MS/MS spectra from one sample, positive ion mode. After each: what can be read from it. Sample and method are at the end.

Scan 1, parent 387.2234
70.0654 <13> <C4H8N+>
131.0806 <27> <C5H11N2O2+>
132.0850 <1>
132.1003 <1>
141.1018 <1>
159.0764 <3>
169.0972 <1>
183.1488 <4>
229.1540 <100> <C11H21N2O3+ (loss of C6H10N2O3)>
230.1571 <11>
231.1600 <1>
300.1910 <2>
ID: Ion C17H31N4O6+, likely [M+H]+ of C17H30N4O6; structure open. Class: Polypeptides. Estimated probability 1.00. Elutes at 100 s.
Chance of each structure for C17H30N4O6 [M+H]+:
- CC(C)CC(NC(=O)C1CCCN1C(=O)C(C)NC(=O)C(N)CO)C(=O)O (in silico), p=0.05
- CCC(C)C(NC(=O)C1CCCN1C(=O)C(C)NC(=O)C(N)CO)C(=O)O (in silico), p=0.05
- none of these, p=0.90

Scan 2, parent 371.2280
84.0447 <20> <C4H6NO+>
84.0802 <24> <C5H10N+>
86.0964 <35> <C5H12N+>
129.1022 <49>
130.0855 <84> <C6H12NO2+>
141.0652 <12>
147.1115 <70> <C6H15N2O2+>
148.1189 <6>
157.0993 <5>
197.1274 <100> <C10H17N2O2+ (loss of C7H14N2O3)>
198.1349 <7>
209.1406 <5>
225.1239 <6>
258.1395 <6>
260.1976 <15>
270.1817 <10>
371.2294 <97> <precursor>
ID: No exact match. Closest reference: PyroGlu-Pro-Lys, NCCCCC(NC(=O)C1CCCN1C(=O)C1CCC(=O)N1)C(=O)O ([M+H]+ 355.1976), shifted by +16.0313 (+CH4). So [M+H]+ of C17H30N4O5. The formula is firmer than the structure. Elutes at 54 s.

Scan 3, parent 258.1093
60.0834 <2>
84.0453 <4>
84.0808 <6>
86.0961 <21> <C5H12N+ (loss of C3H9O6P)>
98.9838 <15> <H4O4P+ (loss of C8H17NO2)>
104.1063 <58> <C5H14NO+ choline>
105.1106 <3>
124.9988 <100> <C2H6O4P+ (loss of C6H15NO2)>
126.0020 <3>
129.1006 <4>
130.0485 <5>
130.0861 <4>
147.0753 <2>
147.1120 <2>
166.0627 <14> <C5H13NO3P+ (*P(=O)([O-])OCC[N+](C)(C)C)>
184.0726 <67> <C5H15NO4P+ phosphocholine head group>
185.0747 <4>
258.1092 <8> <precursor>
ID: [M+H]+ of Glycero-3-phosphocholine (C8H20NO6P); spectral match. C[N+](C)(C)CCOP(=O)([O-])OCC(O)CO. Belongs to Glycerophospholipids. Elutes at 18 s.

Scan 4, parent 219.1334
60.0464 <15>
86.0960 <100> <C5H12N+ (loss of C4H7NO4)>
87.0989 <5>
90.0549 <5> <C3H8NO2+ (loss of C6H11NO2)>
95.0493 <8> <C6H7O+ (loss of C3H12N2O3)>
98.0233 <9> <C4H4NO2+ (loss of C5H15NO2)>
116.0343 <4>
124.0750 <30> <C7H10NO+ (loss of C2H9NO3)>
126.0885 <4>
128.1054 <7> <C7H14NO+ (loss of C2H5NO3)>
132.1013 <48> <C6H14NO2+ (loss of C3H5NO2)>
136.0740 <5> <C8H10NO+ (loss of CH9NO3)>
142.0850 <10> <C7H12NO2+ (loss of C2H7NO2)>
155.1178 <3>
172.1017 <3>
173.1290 <14>
184.0976 <3>
202.1071 <8> <C9H16NO4+ (loss of NH3)>
ID: Ion C9H19N2O4+, likely [M+H]+ of C9H18N2O4; structure open. Class: Carboxylic acids and derivatives. Estimated probability 0.98. Elutes at 37 s.

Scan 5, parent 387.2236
70.0656 <16> <C4H8N+>
87.0556 <2>
131.0807 <26> <C5H11N2O2+>
132.0844 <1>
132.1016 <1>
141.0975 <1>
159.0754 <3>
169.0966 <1>
183.1487 <3>
229.1542 <100> <C11H21N2O3+ (loss of C6H10N2O3)>
230.1568 <12>
231.1589 <1>
300.1892 <1>
ID: Ion C17H31N4O6+, likely [M+H]+ of C17H30N4O6; structure open. Class: Polypeptides. Estimated probability 1.00. Elutes at 100 s.
Chance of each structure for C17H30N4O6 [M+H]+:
- CC(C)CC(NC(=O)C1CCCN1C(=O)C(C)NC(=O)C(N)CO)C(=O)O (in silico), p=0.05
- CCC(C)C(NC(=O)C1CCCN1C(=O)C(C)NC(=O)C(N)CO)C(=O)O (in silico), p=0.05
- none of these, p=0.90

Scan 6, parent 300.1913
70.0654 <35> <C4H8N+>
86.0973 <5>
141.0992 <17>
169.1001 <8> <C13H13+ (loss of CH13N3O4)>
183.1477 <6> <C10H19N2O+ (loss of C4H7NO3)>
229.1537 <100> <C11H21N2O3+ (loss of C3H5NO)>
230.1537 <13>
ID: Ion C14H26N3O4+, likely [M+H]+ of C14H25N3O4; structure open. Estimated probability 0.98. Elutes at 82 s.
Chance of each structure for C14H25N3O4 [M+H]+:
- Ala-Pro-Ile, CCC(C)C(NC(=O)C1CCCN1C(=O)C(C)N)C(=O)O, p=0.48
- Ala-Pro-Leu, CC(C)CC(NC(=O)C1CCCN1C(=O)C(C)N)C(=O)O, p=0.12
- none of these, p=0.40

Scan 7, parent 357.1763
74.0231 <4>
84.0449 <19> <C4H6NO+>
86.0960 <29> <C5H12N+>
87.0546 <18> <C3H7N2O+>
87.0998 <3>
88.0392 <2>
116.0331 <13> <C4H6NO3+>
129.0643 <34> <C5H9N2O2+>
130.0688 <2>
133.0604 <78> <C4H9N2O3+>
134.0615 <3>
141.0685 <2>
152.1077 <2>
169.1342 <5>
197.1274 <100> <C10H17N2O2+ (loss of C5H8N2O4)>
198.1303 <10>
225.1233 <4> <C11H17N2O3+ (loss of C4H8N2O3)>
246.1449 <2>
ID: Ion C15H25N4O6+, likely [M+H]+ of C15H24N4O6; structure open. Estimated probability 0.98. Elutes at 62 s.
Chance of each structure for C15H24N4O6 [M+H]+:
- CCC(C)C(NC(=O)C1CCC(=O)N1)C(=O)NC(CC(N)=O)C(=O)O (in silico), p=0.16
- CC(C)CC(NC(=O)C1CCC(=O)N1)C(=O)NC(CC(N)=O)C(=O)O (in silico), p=0.04
- none of these, p=0.80

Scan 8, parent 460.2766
86.0964 <25> <C5H12N+>
119.0806 <5> <C4H11N2O2+>
130.0489 <41> <C5H8NO3+>
147.0757 <94> <C5H11N2O3+>
148.0788 <5>
170.0439 <19> <C7H8NO4+>
185.1642 <58> <C10H21N2O+>
186.1671 <8>
201.1227 <6> <C9H17N2O3+>
213.0863 <10> <C9H13N2O4+>
213.1593 <31> <C11H21N2O2+>
230.1129 <19> <C9H16N3O4+>
231.0967 <21> <C9H15N2O5+>
241.1152 <5>
248.1234 <100> <C9H18N3O5+>
249.1259 <10>
258.1082 <8> <C10H16N3O5+>
329.1816 <12>
ID: Ion C20H38N5O7+, likely [M+H]+ of C20H37N5O7; structure open. Estimated probability 1.00. Elutes at 36 s.

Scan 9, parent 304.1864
72.0804 <8> <C4H10N+>
74.0602 <16> <C3H8NO+>
84.0459 <8>
84.0802 <19> <C5H10N+>
86.0964 <38> <C5H12N+>
88.0401 <6>
100.0762 <11> <C5H10NO+>
101.0691 <20>
129.1015 <72>
132.1002 <32> <C6H14NO2+ (loss of C7H12N2O3)>
141.1020 <14> <C7H13N2O+ (loss of C6H13NO4)>
145.0957 <100> <C6H13N2O2+ (loss of C7H13NO3)>
156.1014 <22> <C8H14NO2+ (loss of C5H12N2O3)>
173.0911 <11> <C7H13N2O3+ (loss of C6H13NO2)>
201.1223 <19> <C9H17N2O3+ (loss of C4H9NO2)>
203.1375 <18> <C9H19N2O3+ (loss of C4H7NO2)>
239.1482 <17>
240.1339 <8> <C11H18N3O3+ (loss of C2H8O2)>
ID: Ion C13H26N3O5+, likely [M+H]+ of C13H25N3O5; structure open. Estimated probability 0.99. Elutes at 67 s.
Chance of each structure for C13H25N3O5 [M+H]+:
- Thr-Ala-Ile, CCC(C)C(NC(=O)C(C)NC(=O)C(N)C(C)O)C(=O)O, p=0.10
- Thr-Ala-Leu, CC(C)CC(NC(=O)C(C)NC(=O)C(N)C(C)O)C(=O)O, p=0.06
- none of these, p=0.84

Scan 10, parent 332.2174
72.0818 <18>
86.0961 <100> <C5H12N+>
87.0982 <6>
100.0756 <2>
102.0526 <3>
120.0645 <12> <C4H10NO3+>
130.0484 <5> <C5H8NO3+>
138.0942 <3>
149.0572 <4>
183.1119 <8> <C9H15N2O2+ (loss of C6H15NO3)>
185.1637 <80> <C10H21N2O+ (loss of C5H9NO4)>
186.1677 <7>
201.1236 <7> <C9H17N2O3+ (loss of C6H13NO2)>
213.1586 <13> <C11H21N2O2+ (loss of C4H9NO3)>
219.1333 <22> <C9H19N2O4+ (loss of C6H11NO)>
220.1384 <2>
255.1017 <2>
281.1478 <2>
ID: Ion C15H30N3O5+, likely [M+H]+ of C15H29N3O5; structure open. Estimated probability 0.95. Elutes at 50 s.
Chance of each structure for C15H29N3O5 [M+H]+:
- Leu-Val-Thr, CC(C)CC(N)C(=O)NC(C(=O)NC(C(=O)O)C(C)O)C(C)C, p=0.09
- Val-Leu-Thr, CC(C)CC(NC(=O)C(N)C(C)C)C(=O)NC(C(=O)O)C(C)O, p=0.05
- Ile-Val-Thr, CCC(C)C(N)C(=O)NC(C(=O)NC(C(=O)O)C(C)O)C(C)C, p=0.04
- none of these, p=0.82

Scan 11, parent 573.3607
84.0810 <17> <C5H10N+>
129.1016 <61>
148.0601 <11>
157.1336 <10> <C8H17N2O+>
185.1269 <19> <C9H17N2O2+>
197.1645 <47> <C11H21N2O+>
198.1663 <9>
214.1910 <14> <C11H24N3O+>
219.0968 <21>
224.1767 <10>
227.1745 <10> <C12H23N2O2+>
242.1850 <16> <C12H24N3O2+>
327.2739 <13> <C17H35N4O2+>
332.1783 <17>
337.2608 <11> <C23H33N2+>
355.2694 <28> <C18H35N4O3+>
426.3060 <14>
573.3607 <100> <precursor>
ID: Ion C26H49N6O8+, likely [M+H]+ of C26H48N6O8; structure open. Estimated probability 1.00. Elutes at 87 s.

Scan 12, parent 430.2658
72.0816 <3>
84.0442 <3>
86.0963 <16> <C5H12N+>
101.0708 <2>
130.0486 <36> <C5H8NO3+>
131.0526 <2>
147.0757 <100> <C5H11N2O3+>
148.0787 <5>
157.1330 <80> <C8H17N2O+>
158.1359 <8>
185.1275 <42> <C9H17N2O2+>
185.1646 <2>
186.1313 <4>
228.1314 <1>
229.1182 <6> <C10H17N2O4+>
246.1437 <44> <C10H20N3O4+ (loss of C9H16N2O2)>
247.1469 <6>
284.1958 <3>
ID: Ion C19H36N5O6+, likely [M+H]+ of C19H35N5O6; structure open. Class: Polypeptides. Estimated probability 1.00. Elutes at 70 s.
Chance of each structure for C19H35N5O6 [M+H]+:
- CCC(C)C(NC(=O)C(C)N)C(=O)NC(C(=O)NC(CCC(N)=O)C(=O)O)C(C)C (in silico), p=0.06
- CC(C)CC(NC(=O)C(C)N)C(=O)NC(C(=O)NC(CCC(N)=O)C(=O)O)C(C)C (in silico), p=0.04
- none of these, p=0.90

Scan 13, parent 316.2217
69.0696 <3>
85.0635 <1>
86.0963 <100> <C5H12N+>
87.1002 <5>
99.0432 <1>
102.0909 <2>
115.0392 <3>
123.1138 <1>
126.0539 <1>
129.1034 <1>
149.0620 <1>
159.0652 <8> <C7H11O4+ (loss of C8H19N3)>
176.0898 <3>
199.1806 <25> <C11H23N2O+ (loss of C4H7NO3)>
203.1388 <12> <C9H19N2O3+ (loss of C6H11NO)>
216.1222 <20> <C10H18NO4+ (loss of C5H12N2)>
217.1214 <2>
227.1736 <2>
ID: Ion C15H30N3O4+, likely [M+H]+ of C15H29N3O4; structure open. Class: Polypeptides. Estimated probability 0.96. Elutes at 92 s.
Chance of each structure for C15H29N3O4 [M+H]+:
- Ile-Ile-Ala, CCC(C)C(N)C(=O)NC(C(=O)NC(C)C(=O)O)C(C)CC, p=0.08
- Leu-Leu-Ala, CC(C)CC(N)C(=O)NC(CC(C)C)C(=O)NC(C)C(=O)O, p=0.06
- Ile-Leu-Ala, CCC(C)C(N)C(=O)NC(CC(C)C)C(=O)NC(C)C(=O)O, p=0.06
- Leu-Ile-Ala, CCC(C)C(NC(=O)C(N)CC(C)C)C(=O)NC(C)C(=O)O, p=0.05
- none of these, p=0.75

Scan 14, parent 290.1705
74.0601 <53> <C3H8NO+>
86.0596 <37> <C4H8NO+>
86.0954 <48> <C5H12N+>
96.0441 <63> <C5H6NO+ (loss of C7H18N2O4)>
113.0704 <100> <C5H9N2O+ (loss of C7H15NO4)>
131.0803 <89> <C5H11N2O2+ (loss of C7H13NO3)>
132.1016 <70> <C6H14NO2+ (loss of C6H10N2O3)>
133.1034 <5>
141.0640 <29> <C6H9N2O2+ (loss of C6H15NO3)>
158.1178 <8> <C8H16NO2+ (loss of C4H8N2O3)>
159.0760 <23> <C6H11N2O3+ (loss of C6H13NO2)>
169.1317 <28> <C9H17N2O+ (loss of C3H7NO4)>
187.1424 <19> <C9H19N2O2+ (loss of C3H5NO3)>
197.1278 <7> <C10H17N2O2+ (loss of C2H7NO3)>
199.1075 <6> <C9H15N2O3+ (loss of C3H9NO2)>
215.1383 <12> <C10H19N2O3+ (loss of C2H5NO2)>
233.1484 <21> <C10H21N2O4+ (loss of C2H3NO)>
272.1581 <12> <C12H22N3O4+ (loss of H2O)>
ID: Ion C12H24N3O5+, likely [M+H]+ of C12H23N3O5; structure open. Estimated probability 1.00. Elutes at 47 s.

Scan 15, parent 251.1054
74.0601 <52> <C3H8NO+ (loss of C6H11NO3S)>
84.0453 <10>
102.0538 <13> <C4H8NO2+ (loss of C5H11NO2S)>
104.0526 <66> <C4H10NS+ (loss of C5H9NO4)>
112.0754 <5>
133.0313 <100> <C5H9O2S+ (loss of C4H10N2O2)>
134.0373 <4>
139.0857 <7> <C7H11N2O+ (loss of C2H8O3S)>
142.0489 <5>
150.0576 <89> <C5H12NO2S+ (loss of C4H7NO2)>
157.0973 <13> <C7H13N2O2+ (loss of C2H6O2S)>
159.0762 <7> <C6H11N2O3+ (loss of C3H8OS)>
167.1169 <4>
175.0282 <7>
185.0919 <6>
187.0897 <6> <C8H15N2OS+ (loss of CH2O2 + H2O)>
190.0530 <29> <C7H12NO3S+ (loss of C2H7NO)>
195.1125 <9>
ID: Level 3: C9H18N2O4S | [M+H]+ | Thr-Met or isomer | CSCCC(NC(=O)C(N)C(C)O)C(=O)O. Compound class: Carboxylic acids and derivatives. Elutes at 24 s.

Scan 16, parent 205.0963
91.0540 <6> <C7H7+ (loss of C4H6N2O2)>
115.0537 <17> <C9H7+ (loss of C2H6N2O2)>
117.0594 <15>
118.0642 <92> <C8H8N+ (*c1c[nH]c2ccccc12)>
119.0670 <6>
130.0636 <20> <C9H8N+ indolylmethyl (quinolinium)>
132.0797 <30> <C9H10N+ (*Cc1c[nH]c2ccccc12)>
133.0836 <3>
142.0641 <24> <C10H8N+ (loss of CH5NO2)>
143.0722 <54> <C10H9N+•>
144.0797 <55> <C10H10N+ (loss of CH3NO2)>
145.0834 <5>
146.0593 <100> <C9H8NO+ (loss of C2H5NO)>
147.0618 <7>
155.0597 <5>
159.0906 <17> <C10H11N2+ tryptophan immonium>
170.0600 <19> <C11H8NO+ (loss of H2O + NH3)>
188.0700 <17> <C11H10NO2+ (loss of NH3)>
ID: [M+H]+, C11H12N2O2, NC(Cc1c[nH]c2ccccc12)C(=O)O, Tryptophan [level 2] Isomers are not excluded. (Organoheterocyclic compounds / Indoles and derivatives). Elutes at 55 s.

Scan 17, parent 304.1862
74.0611 <8>
84.0446 <6> <C4H6NO+>
86.0958 <42> <C5H12N+>
101.0709 <10> <C4H9N2O+>
110.0720 <4>
120.0786 <5>
124.1131 <4>
126.1272 <7> <C8H16N+ (loss of C5H10N2O5)>
127.9986 <4>
129.1024 <6>
137.0613 <4>
142.1230 <38> <C8H16NO+ (loss of C5H10N2O4)>
143.1157 <10>
169.1346 <7>
187.1438 <100> <C9H19N2O2+ (loss of C4H7NO3)>
188.1485 <6>
245.0794 <5>
ID: Ion C13H26N3O5+, likely [M+H]+ of C13H25N3O5; structure open. Estimated probability 1.00. Elutes at 37 s.
Chance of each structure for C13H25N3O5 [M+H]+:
- Thr-Ile-Ala, CCC(C)C(NC(=O)C(N)C(C)O)C(=O)NC(C)C(=O)O, p=0.15
- Thr-Leu-Ala, CC(C)CC(NC(=O)C(N)C(C)O)C(=O)NC(C)C(=O)O, p=0.08
- none of these, p=0.77

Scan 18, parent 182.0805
91.0536 <100> <C7H7+ benzyl/tropylium>
92.0554 <5>
95.0486 <27> <C6H7O+ (*c1ccc(O)cc1)>
97.9680 <7>
103.0556 <9>
105.0444 <12>
107.0494 <18> <C7H7O+ hydroxybenzyl>
118.0613 <8>
119.0492 <53> <C8H7O+ (loss of CH5NO2)>
120.0549 <7>
123.0435 <45> <C7H7O2+ (loss of C2H5NO)>
136.0737 <44>
147.0437 <8> <C9H7O2+ (loss of H2O + NH3)>
ID: Tyrosine, C9H11NO3, [M+H]+, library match (level 2). SMILES NC(Cc1ccc(O)cc1)C(=O)O. Belongs to Carboxylic acids and derivatives. Elutes at 33 s.

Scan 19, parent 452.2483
140.0690 <3> <C7H10NO2+>
151.0455 <3>
152.0309 <4> <C5H7NNaO3+>
169.0573 <8> <C5H10N2NaO3+>
225.1204 <12> <C9H18N2NaO3+>
226.1214 <2>
278.1824 <21>
279.1834 <2>
305.1975 <5>
306.1792 <4>
324.1890 <36>
325.1921 <7>
407.2273 <27>
408.2292 <8>
424.2229 <2>
435.2209 <10> <C19H32N4NaO6+ (loss of NH3)>
436.2248 <3>
452.2477 <100> <precursor>
ID: Ion C19H35N5NaO6+, likely [M+Na]+ of C19H35N5O6; structure open. Estimated probability 0.99. Elutes at 72 s.

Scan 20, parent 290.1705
74.0602 <82> <C3H8NO+>
84.0437 <7> <C4H6NO+>
86.0596 <38> <C4H8NO+>
86.0964 <55> <C5H12N+>
96.0439 <66> <C5H6NO+ (loss of C7H18N2O4)>
113.0703 <100> <C5H9N2O+ (loss of C7H15NO4)>
114.0720 <8>
131.0805 <88> <C5H11N2O2+ (loss of C7H13NO3)>
132.1012 <59> <C6H14NO2+ (loss of C6H10N2O3)>
141.0655 <27> <C6H9N2O2+ (loss of C6H15NO3)>
158.1181 <8>
159.0754 <33> <C6H11N2O3+ (loss of C6H13NO2)>
169.1326 <18> <C9H17N2O+ (loss of C3H7NO4)>
187.1440 <20> <C9H19N2O2+ (loss of C3H5NO3)>
199.1081 <8>
215.1366 <13> <C10H19N2O3+ (loss of C2H5NO2)>
233.1498 <22> <C10H21N2O4+ (loss of C2H3NO)>
272.1613 <11>
ID: Ion C12H24N3O5+, likely [M+H]+ of C12H23N3O5; structure open. Estimated probability 1.00. Elutes at 48 s.

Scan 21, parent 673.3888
101.0706 <16> <C4H9N2O+>
129.1013 <27>
201.1228 <49> <C9H17N2O3+>
229.1179 <23>
239.1499 <26> <C11H19N4O2+>
240.1336 <38> <C11H18N3O3+>
246.1441 <8>
257.1600 <29> <C11H21N4O3+>
317.2173 <25>
356.2301 <7> <C21H30N3O2+>
357.1763 <43>
358.1792 <8>
445.2784 <10>
485.2724 <15>
566.3302 <6> <C26H44N7O7+ (loss of C3H9NO3)>
584.3400 <53>
585.3431 <17>
673.3876 <100> <precursor>
ID: Ion C29H53N8O10+, likely [M+H]+ of C29H52N8O10; structure open. Class: Carboxylic acids and derivatives. Estimated probability 0.99. Elutes at 80 s.

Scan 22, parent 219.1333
60.0464 <22>
86.0963 <100> <C5H12N+ (loss of C4H7NO4)>
87.0990 <5>
91.0546 <1>
126.0899 <1>
128.1059 <7> <C7H14NO+ (loss of C2H5NO3)>
132.1013 <45> <C6H14NO2+ (loss of C3H5NO2)>
133.1030 <2>
136.0760 <2>
172.0963 <2>
173.1270 <11> <C8H17N2O2+ (loss of CH2O2)>
219.1347 <1> <precursor>
ID: Ion C9H19N2O4+, likely [M+H]+ of C9H18N2O4; structure open. Class: Carboxylic acids and derivatives. Estimated probability 0.99. Elutes at 36 s.
Chance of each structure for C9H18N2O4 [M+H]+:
- Serylleucine, CC(C)CC(NC(=O)C(N)CO)C(=O)O, p=0.30
- Ser-Ile, CCC(C)C(NC(=O)C(N)CO)C(=O)O, p=0.06
- none of these, p=0.64

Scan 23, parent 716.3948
129.1010 <12>
216.0964 <10> <C8H14N3O4+>
226.1176 <11> <C10H16N3O3+>
243.1440 <23> <C10H19N4O3+>
244.0924 <28>
342.2119 <7>
358.1350 <16>
359.2655 <10>
365.1471 <6>
469.2046 <15>
473.3071 <6>
486.2283 <19>
540.2753 <6>
568.2774 <12>
585.2997 <46>
586.3015 <16>
699.3701 <7>
716.3935 <100> <precursor>
ID: Ion C30H54N9O11+, likely [M+H]+ of C30H53N9O11; structure open. Estimated probability 0.95. Elutes at 88 s.

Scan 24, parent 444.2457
70.0645 <4>
86.0959 <6> <C5H12N+>
130.0493 <15> <C5H8NO3+>
147.0755 <51> <C5H11N2O3+>
148.0800 <4>
173.1283 <21> <C8H17N2O2+>
174.1309 <2>
199.1785 <5> <C11H23N2O+>
201.1239 <2>
218.1128 <3>
226.1179 <2>
227.1008 <10> <C10H15N2O4+>
227.1743 <2>
228.1054 <2>
244.1286 <100> <C10H18N3O4+>
245.1319 <14>
246.1323 <2>
442.2685 <2>
ID: Ion C19H34N5O7+, likely [M+H]+ of C19H33N5O7; structure open. Estimated probability 1.00. Elutes at 61 s.
Chance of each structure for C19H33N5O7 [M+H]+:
- CCC(C)C(NC(=O)C(N)CO)C(=O)N1CCCC1C(=O)NC(CCC(N)=O)C(=O)O (in silico), p=0.13
- CC(C)CC(NC(=O)C(N)CO)C(=O)N1CCCC1C(=O)NC(CCC(N)=O)C(=O)O (in silico), p=0.06
- none of these, p=0.81

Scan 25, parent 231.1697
72.0811 <100> <C4H10N+ (loss of C7H13NO3)>
86.0965 <16> <C5H12N+ (loss of C6H11NO3)>
87.0992 <4>
110.0705 <3>
129.1018 <3>
132.1003 <15> <C6H14NO2+ (loss of C5H9NO)>
144.0753 <2>
ID: Ion C11H23N2O3+, likely [M+H]+ of C11H22N2O3; structure open. Class: Carboxylic acids and derivatives. Estimated probability 0.99. Elutes at 70 s.
Chance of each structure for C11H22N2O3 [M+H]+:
- Valylleucine, CC(C)CC(NC(=O)C(N)C(C)C)C(=O)O, p=0.08
- ValylIsoleucine, CCC(C)C(NC(=O)C(N)C(C)C)C(=O)O, p=0.05
- none of these, p=0.87

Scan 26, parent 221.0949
61.0127 <11>
84.0446 <9> <C4H6NO+ (loss of C4H11NO2S)>
87.0274 <6>
102.0551 <14> <C4H8NO2+ (loss of C4H9NOS)>
104.0524 <72> <C4H10NS+ (loss of C4H7NO3)>
105.0558 <3>
127.0859 <9> <C6H11N2O+ (loss of C2H6O2S)>
130.0495 <19>
132.0427 <6>
133.0314 <100> <C5H9O2S+ (loss of C3H8N2O)>
134.0336 <5>
135.0286 <4>
150.0577 <68> <C5H12NO2S+ (loss of C3H5NO)>
151.0614 <4>
152.0499 <3>
157.0765 <3>
158.0611 <4>
173.0901 <3> <C7H13N2O3+ (loss of CH4S)>
ID: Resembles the [M+H]+ spectrum of Met-C4:0 (CCCC(=O)NC(CCSC)C(=O)O, m/z 220.1002); the precursor differs by +N -CH. So [M+H]+ of C8H16N2O3S. The link is tentative. Elutes at 24 s.

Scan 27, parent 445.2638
86.0964 <53> <C5H12N+>
130.0487 <6> <C5H8NO3+>
148.0591 <48> <C5H10NO4+>
149.0623 <4>
157.1324 <12> <C8H17N2O+>
184.0585 <3>
185.1274 <13> <C9H17N2O2+>
199.1796 <100> <C11H23N2O+>
200.1831 <14>
201.0850 <7> <C8H13N2O4+>
219.0964 <51> <C8H15N2O5+>
220.0977 <5>
227.1742 <35> <C12H23N2O2+>
228.1772 <7>
245.1108 <9> <C10H17N2O5+>
263.1042 <5>
298.2139 <4>
332.1814 <8>
ID: Ion C20H37N4O7+, likely [M+H]+ of C20H36N4O7; structure open. Estimated probability 1.00. Elutes at 101 s.

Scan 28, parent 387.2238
70.0654 <16> <C4H8N+>
87.0557 <2>
131.0807 <29> <C5H11N2O2+>
132.0847 <1>
132.1001 <1>
141.1024 <1>
159.0756 <4>
183.1485 <4>
229.1538 <100> <C11H21N2O3+ (loss of C6H10N2O3)>
230.1570 <12>
231.1599 <1>
ID: Ion C17H31N4O6+, likely [M+H]+ of C17H30N4O6; structure open. Class: Polypeptides. Estimated probability 1.00. Elutes at 102 s.
Chance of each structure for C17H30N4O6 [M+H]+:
- CC(C)CC(NC(=O)C1CCCN1C(=O)C(C)NC(=O)C(N)CO)C(=O)O (in silico), p=0.05
- CCC(C)C(NC(=O)C1CCCN1C(=O)C(C)NC(=O)C(N)CO)C(=O)O (in silico), p=0.05
- none of these, p=0.90

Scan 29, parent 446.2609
84.0809 <11> <C5H10N+>
129.1016 <100>
130.1048 <6>
132.1010 <7> <C6H14NO2+>
155.1176 <5> <C8H15N2O+>
182.1283 <6> <C9H16N3O+>
184.1085 <14>
203.1386 <5> <C9H19N2O3+>
209.0908 <22> <C10H13N2O3+>
226.1178 <25> <C10H16N3O3+>
227.1026 <7> <C10H15N2O4+>
228.1327 <20> <C10H18N3O3+>
244.1273 <26> <C10H18N3O4+>
245.1315 <5>
297.1551 <14> <C13H21N4O4+ (loss of C6H15NO3)>
315.1651 <23> <C13H23N4O5+ (loss of C6H13NO2)>
331.2334 <6> <C15H31N4O4+ (loss of C4H5NO3)>
446.2610 <18> <precursor>
ID: Ion C19H36N5O7+, likely [M+H]+ of C19H35N5O7; structure open. Estimated probability 1.00. Elutes at 32 s.
Chance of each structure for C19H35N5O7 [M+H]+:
- CC(C)CC(NC(=O)C(C)NC(=O)C(CCCCN)NC(=O)C(N)CC(=O)O)C(=O)O (in silico), p=0.12
- CCC(C)C(NC(=O)C(C)NC(=O)C(CCCCN)NC(=O)C(N)CC(=O)O)C(=O)O (in silico), p=0.04
- none of these, p=0.84

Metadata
Organism: Homo sapiens
Mass spectrometer: maXis
Preparation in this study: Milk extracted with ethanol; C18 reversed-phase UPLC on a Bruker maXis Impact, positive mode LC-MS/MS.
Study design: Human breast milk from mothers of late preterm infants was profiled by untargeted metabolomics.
Run details: clinical group: healthy; material: breast milk; method: C18 RP-UPLC, positive mode, Bruker maXis Impact; extract: ethanol
MassIVE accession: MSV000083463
